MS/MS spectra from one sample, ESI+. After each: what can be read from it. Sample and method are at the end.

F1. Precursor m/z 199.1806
55.0551|3
69.0705|4
72.0451|8 C3H6NO+
72.0814|5 C4H10N+
74.0970|100 C4H12N+
83.0862|8 C6H11+
100.0760|28 C5H10NO+
117.1024|3
143.0018|4
199.1809|25 C11H23N2O+ (precursor)
Call: C11H23N2O+; most likely C11H22N2O as [M+H]+. No structure assigned. Likely class: Organic carbonic acids and derivatives. Estimated probability 0.95. Observed at 1.2 min.
Candidates for C11H22N2O [M+H]+, with the chance of each: 3-cyclohexyl-1,1-diethylurea, CCN(CC)C(=O)NC1CCCCC1 (20%); none of these (80%)

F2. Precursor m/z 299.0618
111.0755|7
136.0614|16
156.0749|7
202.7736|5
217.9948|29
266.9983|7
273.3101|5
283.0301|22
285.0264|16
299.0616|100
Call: Unknown. Observed at 1.2 min.

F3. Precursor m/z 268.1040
74.0969|11
86.0272|4
108.8715|4
136.0620|56 C5H6N5+
136.0742|7
152.0567|100 C5H6N5O+
216.8903|5
220.2392|5
220.2606|9
244.8842|5
Call: Ion formula C10H14N5O4+; adduct and structure open. Estimated probability 0.97. Observed at 1.2 min.
Candidates for C10H13N5O4 [M+H]+, with the chance of each: Nc1nc(=O)c2ncn(C3OC(CO)CC3O)c2[nH]1 (10%); 2'-Deoxyguanosine, N=c1nc(O)c2ncn(C3CC(O)C(CO)O3)c2[nH]1 (4%); none of these (86%)

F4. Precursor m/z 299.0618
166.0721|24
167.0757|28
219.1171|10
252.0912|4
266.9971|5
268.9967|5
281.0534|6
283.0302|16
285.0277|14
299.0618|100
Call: Not annotated. Observed at 1.3 min.

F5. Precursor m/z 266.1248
81.0337|17 C5H5O+
99.0441|5 C5H7O2+
117.0544|7 C5H9O3+
120.0804|5 C8H10N+
150.0773|100 C6H8N5+
218.0041|21
Call: C11H16N5O3+; most likely C11H15N5O3 as [M+H]+. No structure assigned. Estimated probability 0.94. Observed at 1.4 min.
Candidates for C11H15N5O3 [M+H]+, with the chance of each: N6-Methyl-deoxyadenosine, CNc1ncnc2c1ncn2C1CC(O)C(CO)O1 (22%); none of these (78%)

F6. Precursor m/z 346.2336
70.0656|8 C4H8N+
72.0812|3
86.0969|100 C5H12N+
99.1350|3
126.0665|4
136.0760|10 C8H10NO+
137.0791|8
176.9884|3
199.1805|21 C11H23N2O+
224.2570|4
Call: C16H32N3O5+; most likely C16H31N3O5 as [M+H]+. No structure assigned. Estimated probability 0.97. Observed at 1.8 min.

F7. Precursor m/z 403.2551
72.0813|100 C4H10N+
79.0552|4 C6H7+
86.0969|60 C5H12N+
112.0858|5
120.0652|6 C4H10NO3+
157.1336|74 C8H17N2O+
185.1283|44 C9H17N2O2+
201.1237|9 C9H17N2O3+
219.1338|15 C9H19N2O4+
224.2620|8
Call: C18H35N4O6+; most likely C18H34N4O6 as [M+H]+. No structure assigned. Likely class: Polypeptides. Estimated probability 0.98. Observed at 1.8 min.

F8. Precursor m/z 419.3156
51.9832|5
57.0705|49 C4H9+
58.9017|5
71.0862|100 C5H11+
85.1017|50 C6H13+
93.9084|6
149.0234|91 C8H5O3+
217.9756|27
303.3235|10
Call: Ion C26H43O4+; neutral C26H42O4, RDBE 6; structure open. Observed at 2.0 min.

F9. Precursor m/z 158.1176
55.9351|5
70.0658|6 C4H8N+
72.0814|6 C4H10N+
86.0605|8 C4H8NO+
98.0605|100 C5H8NO+
113.0600|6 C6H9O2+
125.0026|10
128.9508|4
140.1070|74 C8H14NO+
158.1179|25 C8H16NO2+ (precursor)
Call: C8H16NO2+; most likely C8H15NO2 as [M+H]+. No structure assigned. Likely class: Pyrrolidines. Estimated probability 0.96. Observed at 2.1 min.
Candidates for C8H15NO2 [M+H]+, with the chance of each: 1-(4-hydroxybutyl)pyrrolidin-2-one, O=C1CCCN1CCCCO (43%); none of these (57%)

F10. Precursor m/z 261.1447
84.0450|39 C4H6NO+
86.0969|100 C5H12N+
130.0502|16 C5H8NO3+
132.1017|40 C6H14NO2+
192.0464|5
198.1131|17 C10H16NO3+
212.9505|7
219.1456|9
219.1707|9
244.1173|8
Call: Neutral formula C11H20N2O5 ([M+H]+); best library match gamma-Glutamylleucine, SMILES CC(C)CC(NC(=O)CCC(N)C(=O)O)C(=O)O. Isomers are not excluded. Compound class: Organic acids and derivatives / Carboxylic acids and derivatives. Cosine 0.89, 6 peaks. Observed at 2.1 min.

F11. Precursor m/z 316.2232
72.0813|19 C4H10N+
86.0969|100 C5H12N+
138.8221|5
171.1487|6 C9H19N2O+
199.1435|5
199.1805|21 C11H23N2O+
224.2675|6
303.3400|5
Call: C15H30N3O4+; most likely C15H29N3O4 as [M+H]+. No structure assigned. Estimated probability 0.94. Observed at 2.1 min.

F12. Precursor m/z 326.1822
110.0716|66 C5H8N3+
122.0716|60 C6H8N3+
150.0662|32 C7H8N3O+
166.0614|8 C7H8N3O2+
167.0928|80 C7H11N4O+
178.0612|78 C8H8N3O2+
195.0877|100 C8H11N4O2+
220.2777|8
269.1606|13 C12H21N4O3+
291.1449|15 C14H19N4O3+
Call: C14H24N5O4+; most likely C14H23N5O4 as [M+H]+. No structure assigned. Likely class: Polypeptides. Estimated probability 1.00. Observed at 2.2 min.

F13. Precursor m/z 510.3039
86.0971|31 C5H12N+
110.0717|100 C5H8N3+
157.1338|20 C8H17N2O+
167.0924|50
178.0611|17 C8H8N3O2+
195.0877|44
218.8274|26
269.1609|24 C12H21N4O3+
326.1820|15
379.2067|12
Call: C23H40N7O6+; most likely C23H39N7O6 as [M+H]+. No structure assigned. Likely class: Polypeptides. Estimated probability 0.98. Observed at 2.2 min.

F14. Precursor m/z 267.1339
73.0475|8
91.0576|7
187.0866|7 C11H11N2O+
189.1022|100 C11H13N2O+
203.1184|9 C12H15N2O+
217.1868|6
219.1126|11 C12H15N2O2+
231.1129|6 C13H15N2O2+
249.1233|16 C13H17N2O3+
267.1339|81 C13H19N2O4+ (precursor)
Call: C13H19N2O4+; most likely C13H18N2O4 as [M+H]+. No structure assigned. Likely class: Benzimidazoles. Estimated probability 0.93. Observed at 2.3 min.
Candidates for C13H18N2O4 [M+H]+, with the chance of each: Cc1cc2nc(C(O)C(O)C(O)CO)[nH]c2cc1C (in silico) (20%); none of these (80%)

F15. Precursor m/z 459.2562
72.0814|71 C4H10N+
86.0969|30 C5H12N+
129.1024|100 C6H13N2O+
133.0614|16 C4H9N2O3+
143.1178|80 C7H15N2O+
157.0973|40 C7H13N2O2+
171.1128|58 C8H15N2O2+
197.1645|11 C11H21N2O+
228.1340|62 C10H18N3O3+
299.2081|18 C14H27N4O3+
Call: C19H35N6O7+; most likely C19H34N6O7 as [M+H]+. No structure assigned. Likely class: Polypeptides. Estimated probability 1.00. Observed at 2.3 min.
Candidates for C19H34N6O7 [M+H]+, with the chance of each: CC(C)CC(NC(=O)CN)C(=O)NCC(=O)NC(C(=O)NCC(=O)NCC(=O)O)C(C)C (in silico) (12%); none of these (88%)

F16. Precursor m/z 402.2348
72.0813|52 C4H10N+
75.0560|12 C2H7N2O+
86.0969|31 C5H12N+
129.1024|100 C6H13N2O+
143.1179|87 C7H15N2O+
157.0971|40 C7H13N2O2+
171.1130|35 C8H15N2O2+
218.2436|18
228.1348|33 C10H18N3O3+
299.2089|8 C14H27N4O3+
Call: C17H32N5O6+; most likely C17H31N5O6 as [M+H]+. No structure assigned. Likely class: Polypeptides. Estimated probability 0.94. Observed at 2.4 min.

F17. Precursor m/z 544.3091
86.0969|100 C5H12N+
87.0558|7 C3H7N2O+
133.0607|11 C4H9N2O3+
157.1335|26 C8H17N2O+
185.1286|18 C9H17N2O2+
188.0667|6 C6H10N3O4+
213.0508|10 C8H9N2O5+
228.1342|7 C10H18N3O3+
230.0770|13 C8H12N3O5+
247.1039|12 C8H15N4O5+
Call: Ion formula C23H42N7O8+; adduct and structure open. Likely class: Carboxylic acids and derivatives. Estimated probability 1.00. Observed at 2.6 min.

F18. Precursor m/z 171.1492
55.0548|10 C4H7+
72.0450|86 C3H6NO+
83.0860|28 C6H11+
89.0714|100 C3H9N2O+
114.9685|2
116.9660|2
141.9711|2
148.9772|3
165.9875|2
171.1492|82 C9H19N2O+ (precursor)
Call: C9H19N2O+; most likely C9H18N2O as [M+H]+. No structure assigned. Estimated probability 0.90. Observed at 3.0 min.
Candidates for C9H18N2O [M+H]+, with the chance of each: 3-Cyclohexyl-1,1-dimethylurea, CN(C)C(=O)NC1CCCCC1 (28%); none of these (72%)

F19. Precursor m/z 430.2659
69.0704|2
86.0969|100 C5H12N+
87.0559|1
133.0608|18 C4H9N2O3+
157.1335|25 C8H17N2O+
185.1285|19 C9H17N2O2+
199.1808|2
227.1763|1
229.1182|3
246.1449|10 C10H20N3O4+
Call: C19H36N5O6+; most likely C19H35N5O6 as [M+H]+. No structure assigned. Estimated probability 0.99. Observed at 3.0 min.

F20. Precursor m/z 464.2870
84.0813|89 C5H10N+
86.0969|22 C5H12N+
101.1078|11 C5H13N2+
129.1024|100 C6H13N2O+
166.0863|5 C9H12NO2+
197.1645|13 C11H21N2O+
223.1078|4 C11H15N2O3+
224.1758|5 C12H22N3O+
242.1858|6
464.2872|9 C23H38N5O5+ (precursor)
Call: Ion formula C23H38N5O5+; adduct and structure open. Likely class: Polypeptides. Estimated probability 0.99. Observed at 3.4 min.

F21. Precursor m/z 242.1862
69.0708|2
84.0813|25 C5H10N+
86.0969|21 C5H12N+
101.1077|3
129.1023|100 C6H13N2O+
141.1021|2
190.9850|2
197.1652|2
225.1595|7 C12H21N2O2+
242.1859|10 C12H24N3O2+ (precursor)
Call: Ion formula C12H24N3O2+; adduct and structure open. Likely class: Carboxylic acids and derivatives. Estimated probability 0.98. Observed at 3.4 min.
Candidates, with the chance of each: isoleucyl-lysine, CCC(C)C(N)C(=O)NC(CCCCN)C(=O)O as [M+H-H2O]+ (5%); 3-(4-aminobutyl)-6-(2-methylpropyl)piperazine-2,5-dione, CC(C)CC1NC(=O)C(CCCCN)NC1=O as [M+H]+ (5%); none of these (90%)

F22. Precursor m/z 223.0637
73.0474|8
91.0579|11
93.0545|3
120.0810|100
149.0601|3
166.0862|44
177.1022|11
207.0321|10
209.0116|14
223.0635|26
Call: Not annotated. Observed at 3.4 min.

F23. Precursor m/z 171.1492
55.0549|9 C4H7+
72.0450|88 C3H6NO+
82.9342|1
83.0860|23 C6H11+
89.0714|100 C3H9N2O+
132.9780|2
141.9705|2
148.9766|3
165.9872|3
171.1491|88 C9H19N2O+ (precursor)
Call: C9H19N2O+; most likely C9H18N2O as [M+H]+. No structure assigned. Estimated probability 0.91. Observed at 3.6 min.
Candidates for C9H18N2O [M+H]+, with the chance of each: 3-Cyclohexyl-1,1-dimethylurea, CN(C)C(=O)NC1CCCCC1 (28%); none of these (72%)

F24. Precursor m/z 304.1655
55.0549|6 C4H7+
70.0657|3 C4H8N+
72.0814|100 C4H10N+ valine immonium
127.0864|3 C6H11N2O+
130.0646|3 C9H8N+ indolylmethyl (quinolinium)
146.0598|11 C9H8NO+
159.0905|3
188.0706|82 C11H10NO2+ from *C(Cc1c[nH]c2ccccc12)C(=O)O
205.0970|34 C11H13N2O2+ from *NC(Cc1c[nH]c2ccccc12)C(=O)O
224.2785|4
Call: [M+H]+ of Val-trp (C16H21N3O3); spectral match. CC(C)C(N)C(=O)NC(Cc1c[nH]c2ccccc12)C(=O)O. Compound class: Organic acids and derivatives > Carboxylic acids and derivatives. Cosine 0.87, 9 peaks. Observed at 3.7 min.

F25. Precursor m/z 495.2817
72.0814|55 C4H10N+
74.0607|60 C3H8NO+
86.0970|100 C5H12N+
136.0757|15 C8H10NO+
165.0547|16 C9H9O3+
182.0812|53 C9H12NO3+
185.1649|66 C10H21N2O+
213.1600|28 C11H21N2O2+
237.1232|11 C12H17N2O3+
283.1289|48 C13H19N2O5+
Call: C24H39N4O7+; most likely C24H38N4O7 as [M+H]+. No structure assigned. Likely class: Polypeptides. Estimated probability 1.00. Observed at 3.8 min.

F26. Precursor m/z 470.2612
75.0557|10 C2H7N2O+
86.0969|100 C5H12N+
143.1178|96 C7H15N2O+
157.1335|13 C8H17N2O+
159.0760|10 C6H11N2O3+
171.1128|62 C8H15N2O2+
187.0711|10 C7H11N2O4+
211.1806|12 C12H23N2O+
286.1398|60 C12H20N3O5+
357.1762|8
Call: C21H36N5O7+; most likely C21H35N5O7 as [M+H]+. No structure assigned. Likely class: Carboxylic acids and derivatives. Estimated probability 0.99. Observed at 3.8 min.

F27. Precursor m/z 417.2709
69.0705|3
70.0655|3
72.0814|26 C4H10N+
86.0970|100 C5H12N+
159.1125|5 C7H15N2O2+
169.0973|4 C8H13N2O2+
173.1288|18 C8H17N2O2+
187.1073|7 C8H15N2O3+
201.1225|6
231.1703|11 C11H23N2O3+
Call: C19H37N4O6+; most likely C19H36N4O6 as [M+H]+. No structure assigned. Estimated probability 0.91. Observed at 3.9 min.

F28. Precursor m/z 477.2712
55.0550|3
69.0707|2
72.0814|94 C4H10N+
86.0970|100 C5H12N+
136.0760|4 C8H10NO+
185.1649|58 C10H21N2O+
197.1290|8 C10H17N2O2+
213.1600|6 C11H21N2O2+
219.1130|3
296.1969|6 C15H26N3O3+
Call: C24H37N4O6+; most likely C24H36N4O6 as [M+H]+. No structure assigned. Likely class: Carboxylic acids and derivatives. Estimated probability 0.96. Observed at 4.1 min.

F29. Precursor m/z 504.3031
60.0451|14 C2H6NO+
72.0814|24 C4H10N+
86.0970|79 C5H12N+
159.1129|100 C7H15N2O2+
173.1285|96 C8H17N2O2+
187.1078|48 C8H15N2O3+
201.1236|36 C9H17N2O3+
216.8562|12
256.1290|39 C11H18N3O4+
274.1398|19 C11H20N3O5+
Call: C22H42N5O8+; most likely C22H41N5O8 as [M+H]+. No structure assigned. Estimated probability 0.97. Observed at 4.1 min.

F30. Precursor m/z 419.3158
57.0705|52 C4H9+
71.0861|100 C5H11+
85.1019|43 C6H13+
86.0967|10
108.8589|6
144.0656|7
149.0235|88 C8H5O3+
167.0341|7 C8H7O4+
167.9878|7
359.1713|7
Call: C26H43O4+ fits the precursor and fragments; [M+H]+ of C26H42O4. Structure not assigned. Observed at 4.1 min.

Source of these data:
Species: Trichormus variabilis ATCC 29413
MS platform: Q Exactive HF
Preparation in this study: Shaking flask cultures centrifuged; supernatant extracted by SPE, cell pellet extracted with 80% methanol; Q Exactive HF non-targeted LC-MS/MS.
Setting: shaking flask culture
Material: culture supernatant
Extract: solid phase extraction
Dataset: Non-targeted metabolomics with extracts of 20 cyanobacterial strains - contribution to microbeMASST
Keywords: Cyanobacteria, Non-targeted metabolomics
